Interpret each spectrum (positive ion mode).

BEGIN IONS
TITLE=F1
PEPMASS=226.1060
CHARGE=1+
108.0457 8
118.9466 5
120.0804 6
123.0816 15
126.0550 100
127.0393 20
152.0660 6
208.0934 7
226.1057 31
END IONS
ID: Likely formula C11H15NO4 ([M+H]+, ion C11H16NO4+). RT 0.9 min.
Candidates for C11H15NO4 [M+H]+, with the chance of each: 5-(3-hydroxy-2-methyl-4-oxo-1-pyridinyl)pentanoic acid, Cc1c(O)c(=O)ccn1CCCCC(=O)O, p=0.22; none of these, p=0.78
Fragment ions: 120.0804 = C8H10N+; 126.0550 = C6H8NO2+; 127.0393 = C6H7O3+ (C5H9NO lost); 226.1057 = precursor

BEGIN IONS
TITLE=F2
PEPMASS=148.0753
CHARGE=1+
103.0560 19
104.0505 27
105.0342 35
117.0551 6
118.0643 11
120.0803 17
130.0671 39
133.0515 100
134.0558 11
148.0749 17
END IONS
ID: Ion formula probably C9H10NO+. Possibly formed in the source. RT 3.5 min.
Fragment ions: 105.0342 = C7H5O+ (C2H5N lost); 118.0643 = C8H8N+ (CH2O lost); 120.0803 = C8H10N+ (CO lost); 133.0515 = C8H7NO+•; 148.0749 = precursor

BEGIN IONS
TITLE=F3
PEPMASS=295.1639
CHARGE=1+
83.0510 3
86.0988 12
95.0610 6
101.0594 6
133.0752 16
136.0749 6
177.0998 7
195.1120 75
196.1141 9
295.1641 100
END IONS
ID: The ion is C15H23N2O4+. RT 2.5 min.
Fragment ions: 95.0610 = C5H7N2+; 101.0594 = C5H9O2+; 133.0752 = C8H9N2+; 136.0749 = C8H10NO+; 195.1120 = C10H15N2O2+; 295.1641 = precursor

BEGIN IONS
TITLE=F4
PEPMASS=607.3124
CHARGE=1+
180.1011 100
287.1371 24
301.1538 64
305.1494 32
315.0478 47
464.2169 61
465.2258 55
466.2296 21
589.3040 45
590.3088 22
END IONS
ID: Likely formula C33H42N4O7 ([M+H]+, ion C33H43N4O7+). RT 4.7 min.
Fragment ions: 180.1011 = C10H14NO2+; 287.1371 = C16H19N2O3+; 301.1538 = C17H21N2O3+; 305.1494 = C16H21N2O4+; 464.2169 = C26H30N3O5+; 465.2258 = C28H33O6+; 589.3040 = C33H41N4O6+ (H2O lost)

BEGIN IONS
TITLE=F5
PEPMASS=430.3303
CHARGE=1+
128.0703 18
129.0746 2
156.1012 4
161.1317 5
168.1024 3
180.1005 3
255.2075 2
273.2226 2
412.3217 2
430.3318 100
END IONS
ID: The ion is C27H44NO3+. RT 4.2 min.
Fragment ions: 128.0703 = C6H10NO2+; 156.1012 = C8H14NO2+; 161.1317 = C12H17+; 168.1024 = C9H14NO2+; 180.1005 = C10H14NO2+; 412.3217 = C27H42NO2+ (H2O lost); 430.3318 = precursor

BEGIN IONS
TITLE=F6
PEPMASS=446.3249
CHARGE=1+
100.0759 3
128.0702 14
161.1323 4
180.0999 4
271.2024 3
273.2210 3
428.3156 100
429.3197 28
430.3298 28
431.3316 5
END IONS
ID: The ion is C27H44NO4+. RT 4.4 min.
Fragment ions: 128.0702 = C6H10NO2+; 428.3156 = C27H42NO3+ (H2O lost)

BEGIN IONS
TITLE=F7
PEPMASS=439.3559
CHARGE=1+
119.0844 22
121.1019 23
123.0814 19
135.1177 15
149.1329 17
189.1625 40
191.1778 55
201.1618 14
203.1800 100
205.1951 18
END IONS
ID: The ion is C30H47O2+. RT 7.9 min.
Fragment ions: 119.0844 = C9H11+; 121.1019 = C9H13+; 149.1329 = C11H17+; 189.1625 = C14H21+; 191.1778 = C14H23+; 203.1800 = C15H23+; 205.1951 = C15H25+

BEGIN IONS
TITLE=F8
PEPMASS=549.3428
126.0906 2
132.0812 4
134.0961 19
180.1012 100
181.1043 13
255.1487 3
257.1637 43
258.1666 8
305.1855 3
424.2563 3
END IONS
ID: Unknown. RT 5.4 min.

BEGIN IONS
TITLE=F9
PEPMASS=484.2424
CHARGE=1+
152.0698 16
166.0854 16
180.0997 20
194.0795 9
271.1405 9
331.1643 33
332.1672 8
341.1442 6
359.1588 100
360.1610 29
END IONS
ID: Likely formula C26H33N3O6 ([M+H]+, ion C26H34N3O6+). RT 4.5 min.
Fragment ions: 152.0698 = C8H10NO2+; 166.0854 = C9H12NO2+; 331.1643 = C18H23N2O4+; 359.1588 = C19H23N2O5+

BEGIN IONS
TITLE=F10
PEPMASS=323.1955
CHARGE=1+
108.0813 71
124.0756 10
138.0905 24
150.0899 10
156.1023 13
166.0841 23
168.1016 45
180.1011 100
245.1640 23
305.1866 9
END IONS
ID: Ion formula probably C17H27N2O4+. RT 3.8 min.
Fragment ions: 108.0813 = C7H10N+; 124.0756 = C7H10NO+; 138.0905 = C8H12NO+; 156.1023 = C8H14NO2+; 168.1016 = C9H14NO2+; 180.1011 = C10H14NO2+; 245.1640 = C15H21N2O+ (C2H6O3 lost); 305.1866 = C17H25N2O3+ (H2O lost)

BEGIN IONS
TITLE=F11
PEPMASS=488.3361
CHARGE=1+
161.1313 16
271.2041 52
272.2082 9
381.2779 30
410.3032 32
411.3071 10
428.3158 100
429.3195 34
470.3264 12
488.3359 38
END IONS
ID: Likely formula C29H45NO5 ([M+H]+, ion C29H46NO5+). RT 4.9 min.
Fragment ions: 161.1313 = C12H17+; 271.2041 = C19H27O+; 381.2779 = C26H37O2+; 410.3032 = C27H40NO2+ (C2H6O3 lost); 428.3158 = C27H42NO3+ (C2H4O2 lost); 470.3264 = C29H44NO4+ (H2O lost); 488.3359 = precursor

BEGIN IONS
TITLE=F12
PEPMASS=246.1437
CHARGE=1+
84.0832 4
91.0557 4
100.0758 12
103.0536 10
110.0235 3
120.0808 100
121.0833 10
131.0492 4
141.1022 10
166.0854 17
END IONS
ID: Likely formula C10H19N3O4 ([M+H]+, ion C10H20N3O4+). RT 0.6 min.
Candidates for C10H19N3O4 [M+H]+, with the chance of each: Asn-Leu, CC(C)CC(NC(=O)C(N)CC(N)=O)C(=O)O, p=0.27; none of these, p=0.73
Fragment ions: 100.0758 = C5H10NO+; 103.0536 = C8H7+; 120.0808 = C8H10N+; 131.0492 = C9H7O+; 141.1022 = C7H13N2O+; 166.0854 = C9H12NO2+ (CH8N2O2 lost)

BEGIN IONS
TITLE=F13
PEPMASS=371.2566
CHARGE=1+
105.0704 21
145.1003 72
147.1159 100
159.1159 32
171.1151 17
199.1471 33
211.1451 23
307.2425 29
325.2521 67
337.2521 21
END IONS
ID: The ion is C24H35O3+. Class: Steroids and steroid derivatives. RT 5.8 min.
Fragment ions: 105.0704 = C8H9+; 145.1003 = C11H13+; 147.1159 = C11H15+; 159.1159 = C12H15+; 199.1471 = C15H19+; 307.2425 = C23H31+ (CH2O2 + H2O lost); 325.2521 = C23H33O+ (CH2O2 lost)

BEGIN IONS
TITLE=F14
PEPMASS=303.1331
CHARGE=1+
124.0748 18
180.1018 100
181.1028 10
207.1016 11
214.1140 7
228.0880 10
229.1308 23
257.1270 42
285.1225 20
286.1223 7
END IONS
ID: Likely formula C16H18N2O4 ([M+H]+, ion C16H19N2O4+). RT 3.9 min.
Candidates for C16H18N2O4 [M+H]+, with the chance of each: C=CC1=C(C)C(=CC2=C(C)C(CCC(=O)O)C(=O)N2)NC1=O, p=0.16; none of these, p=0.84
Fragment ions: 124.0748 = C7H10NO+; 180.1018 = C10H14NO2+; 207.1016 = C12H15O3+ (C4H4N2O lost); 228.0880 = C13H12N2O2+•; 257.1270 = C15H17N2O2+ (CH2O2 lost); 285.1225 = C16H17N2O3+ (H2O lost)

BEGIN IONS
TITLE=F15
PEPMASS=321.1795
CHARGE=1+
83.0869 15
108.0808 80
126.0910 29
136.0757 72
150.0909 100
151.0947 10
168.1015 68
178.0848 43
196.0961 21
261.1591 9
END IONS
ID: Likely formula C17H24N2O4 ([M+H]+, ion C17H25N2O4+). RT 4.0 min.
Fragment ions: 108.0808 = C7H10N+; 126.0910 = C7H12NO+; 136.0757 = C8H10NO+; 150.0909 = C9H12NO+; 168.1015 = C9H14NO2+; 178.0848 = C10H12NO2+; 196.0961 = C10H14NO3+; 261.1591 = C15H21N2O2+ (C2H4O2 lost)

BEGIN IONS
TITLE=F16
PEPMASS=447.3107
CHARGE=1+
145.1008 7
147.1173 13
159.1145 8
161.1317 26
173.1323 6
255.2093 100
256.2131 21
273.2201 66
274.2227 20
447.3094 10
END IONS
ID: Likely formula C27H42O5 ([M+H]+, ion C27H43O5+). RT 6.8 min.
Candidates for C27H42O5 [M+H]+, with the chance of each: CC1COC2(OC3CC4C5CCC6CC(O)CCC6(C)C5CCC4(C)C3C2C)C(O)C1=O, p=0.30; CC1C2C(CC3C4CCC5CC(O)CCC5(C)C4CCC32C)OC12CCC(C(=O)O)CO2 (in silico), p=0.04; none of these, p=0.66
Fragment ions: 145.1008 = C11H13+; 147.1173 = C11H15+; 161.1317 = C12H17+; 173.1323 = C13H17+; 255.2093 = C19H27+; 273.2201 = C19H29O+; 447.3094 = precursor

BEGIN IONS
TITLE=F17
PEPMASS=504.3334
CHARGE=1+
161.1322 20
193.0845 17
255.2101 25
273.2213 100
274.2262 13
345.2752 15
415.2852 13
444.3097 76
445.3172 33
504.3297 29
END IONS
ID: Likely formula C29H45NO6 ([M+H]+, ion C29H46NO6+). RT 4.8 min.
Candidates for C29H45NO6 [M+H]+, with the chance of each: CC(=O)OC1CC(C(=O)O)CNC12OC1CC3C4CCC5CC(O)CCC5(C)C4CCC3(C)C1C2C (in silico), p=0.11; none of these, p=0.89
Fragment ions: 161.1322 = C12H17+; 193.0845 = C11H13O3+; 255.2101 = C19H27+; 273.2213 = C19H29O+; 415.2852 = C26H39O4+ (C3H7NO2 lost); 444.3097 = C27H42NO4+ (C2H4O2 lost); 445.3172 = C27H43NO4+•; 504.3297 = precursor

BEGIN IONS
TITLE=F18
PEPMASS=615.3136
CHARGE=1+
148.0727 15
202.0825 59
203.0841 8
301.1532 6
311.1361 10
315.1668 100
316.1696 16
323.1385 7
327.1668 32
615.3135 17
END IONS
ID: Likely formula C33H44N4O6 ([M+Na]+, ion C33H44N4NaO6+). RT 6.7 min.
Candidates for C33H44N4O6 [M+Na]+, with the chance of each: C=CC1=C(C)C(Cc2[nH]c(CC3=C(CCC(=O)O)C(C)C(=CC4NC(=O)C(C)C4CC)N3)c(CCC(=O)O)c2C)NC1=O, p=0.14; none of these, p=0.86
Fragment ions: 148.0727 = C7H11NNaO+; 311.1361 = C16H20N2NaO3+

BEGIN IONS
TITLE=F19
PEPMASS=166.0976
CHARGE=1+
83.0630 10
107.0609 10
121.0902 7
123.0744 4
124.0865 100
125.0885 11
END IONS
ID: Likely formula C8H11N3O ([M+H]+, ion C8H12N3O+). RT 12.1 min.
Fragment ions: 107.0609 = C6H7N2+ (C2H5NO lost); 124.0865 = C6H10N3+ (C2H2O lost)

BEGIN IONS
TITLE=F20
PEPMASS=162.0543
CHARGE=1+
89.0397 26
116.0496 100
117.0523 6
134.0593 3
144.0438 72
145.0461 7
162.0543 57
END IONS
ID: Likely formula C9H7NO2 ([M+H]+, ion C9H8NO2+). RT 2.7 min.
Candidates for C9H7NO2 [M+H]+, with the chance of each: 2,4-Quinolinediol, Oc1cc(O)c2ccccc2n1, p=0.17; 2,8-Quinolinediol, O=c1ccc2cccc(O)c2[nH]1, p=0.06; quinoline-2,6-diol, Oc1ccc2nc(O)ccc2c1, p=0.04; 7-hydroxy-1H-quinolin-2-one, O=c1ccc2ccc(O)cc2[nH]1, p=0.04; none of these, p=0.69
Fragment ions: 116.0496 = C8H6N+ (CH2O2 lost); 144.0438 = C9H6NO+ (H2O lost); 162.0543 = precursor

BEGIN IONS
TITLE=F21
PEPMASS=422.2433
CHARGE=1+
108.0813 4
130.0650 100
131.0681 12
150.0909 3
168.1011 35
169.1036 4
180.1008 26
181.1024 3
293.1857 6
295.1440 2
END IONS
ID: Likely formula C25H31N3O3 ([M+H]+, ion C25H32N3O3+). RT 5.1 min.
Fragment ions: 108.0813 = C7H10N+; 130.0650 = C9H8N+; 168.1011 = C9H14NO2+; 180.1008 = C10H14NO2+; 293.1857 = C16H25N2O3+

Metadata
Organism or sample type: Homo sapiens
Acquired on: maXis
Preparation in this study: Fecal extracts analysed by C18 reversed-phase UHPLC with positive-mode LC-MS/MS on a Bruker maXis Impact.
Run details: material: feces; method: C18 RP-UHPLC, positive mode, Bruker maXis Impact; treatment: ketone supplementation with ketogenic diet; time: post supplementation
Dataset: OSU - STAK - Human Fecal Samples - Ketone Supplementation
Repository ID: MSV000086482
